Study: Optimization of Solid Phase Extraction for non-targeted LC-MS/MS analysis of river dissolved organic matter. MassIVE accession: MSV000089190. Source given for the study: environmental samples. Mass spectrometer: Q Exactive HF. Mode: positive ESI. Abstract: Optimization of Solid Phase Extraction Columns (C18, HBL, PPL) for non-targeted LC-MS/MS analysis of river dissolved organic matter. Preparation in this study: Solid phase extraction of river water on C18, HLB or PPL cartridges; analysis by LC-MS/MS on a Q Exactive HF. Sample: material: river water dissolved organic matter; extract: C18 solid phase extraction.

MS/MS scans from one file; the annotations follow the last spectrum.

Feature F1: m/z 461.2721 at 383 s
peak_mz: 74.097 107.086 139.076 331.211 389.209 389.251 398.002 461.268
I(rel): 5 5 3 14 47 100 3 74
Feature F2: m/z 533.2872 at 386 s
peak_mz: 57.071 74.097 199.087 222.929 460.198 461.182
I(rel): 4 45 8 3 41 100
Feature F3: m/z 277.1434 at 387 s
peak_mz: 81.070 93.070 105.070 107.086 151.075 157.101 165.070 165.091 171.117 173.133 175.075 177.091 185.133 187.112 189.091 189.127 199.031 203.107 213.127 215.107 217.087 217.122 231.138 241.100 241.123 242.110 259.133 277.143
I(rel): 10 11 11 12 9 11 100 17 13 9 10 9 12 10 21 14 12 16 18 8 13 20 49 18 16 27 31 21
label: [C6H9+ loss of C10H12O4] [C7H9+ loss of C9H12O4] [C8H9+ loss of C8H12O4] [C8H11+ loss of C8H10O4] [C9H11O2+ loss of C7H10O2] [C12H13+ loss of C4H8O4] [C13H9+ loss of C3H12O4] [C10H13O2+ loss of C6H8O2] [C13H15+ loss of C3H6O4] [C13H17+ loss of C3H4O4] [C11H11O2+ loss of C5H10O2] [C11H13O2+ loss of C5H8O2] [C14H17+ loss of C2H4O4] [C13H15O+ loss of C3H6O3] [C12H13O2+ loss of C4H8O2] [C13H17O+ loss of C3H4O3] - [C13H15O2+ loss of C3H6O2] [C15H17O+ loss of CH2O2 + H2O] [C14H15O2+ loss of C2H6O2] [C13H13O3+ loss of C3H8O] [C14H17O2+ loss of C2H4O2] [C15H19O2+ loss of CH2O2] - [C16H17O2+ loss of 2 H2O] - [C16H19O3+ loss of H2O] [precursor]
Feature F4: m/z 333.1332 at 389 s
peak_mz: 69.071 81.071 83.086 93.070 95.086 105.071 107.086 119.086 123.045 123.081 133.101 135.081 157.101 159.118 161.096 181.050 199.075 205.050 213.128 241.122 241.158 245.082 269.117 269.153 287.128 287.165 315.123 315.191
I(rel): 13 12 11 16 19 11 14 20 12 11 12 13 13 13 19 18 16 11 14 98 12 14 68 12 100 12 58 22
label: [C5H9+] [C6H9+] [C6H11+] [C7H9+] [C7H11+] [C8H9+] [C8H11+] [C9H11+] [C7H7O2+] [C8H11O+] [C10H13+] [C9H11O+ loss of C9H10O5] [C12H13+ loss of C6H8O6] [C12H15+ loss of C6H6O6] [C11H13O+ loss of C7H8O5] [C9H9O4+ loss of C9H12O2] [C13H11O2+ loss of C5H10O4] [C11H9O4+ loss of C7H12O2] [C15H17O+ loss of C3H4O5] [C16H17O2+ loss of C2H4O4] - [C14H13O4+ loss of C4H8O2] [C17H17O3+ loss of CH2O2 + H2O] - [C17H19O4+ loss of CH2O2] - [C18H19O5+ loss of H2O] -
Feature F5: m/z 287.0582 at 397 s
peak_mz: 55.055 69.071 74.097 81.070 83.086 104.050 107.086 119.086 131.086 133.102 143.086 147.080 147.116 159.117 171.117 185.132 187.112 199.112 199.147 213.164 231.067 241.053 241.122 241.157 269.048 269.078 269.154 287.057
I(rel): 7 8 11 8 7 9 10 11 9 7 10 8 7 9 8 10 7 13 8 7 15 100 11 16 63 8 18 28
label: [C4H7+] - - - - [C7H6N+ loss of C8H6ClNO2] - - - - [C11H11+ loss of C4HClN2O2] - - - - - - - - - - [C14H10ClN2+ loss of CH2O2] - - [C15H10ClN2O+ loss of H2O] - - [precursor]

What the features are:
F1 (461.2721): Not annotated.
F2 (533.2872): Not annotated.
F3 (277.1434): Composition C16H21O4+; not identified further.
Ranked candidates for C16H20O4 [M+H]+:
  CC1=C(C)C(=O)C(CCC2(C)CCC(=O)O2)=C(C)C1=O, p=4%
  CC(=CCC1=C(C)C(=O)C(C)=C(C)C1=O)CCC(=O)O, p=4%
  CC1=C2CC3(C)C(=CC(O)C(O)C3C)C(C)=C2OC1=O, p=4%
  none of these, p=88%
F4 (333.1332): Likely formula C18H20O6 ([M+H]+, ion C18H21O6+). Confidence 0.80.
F5 (287.0582): Composition C15H12ClN2O2+; not identified further. Confidence 1.00.
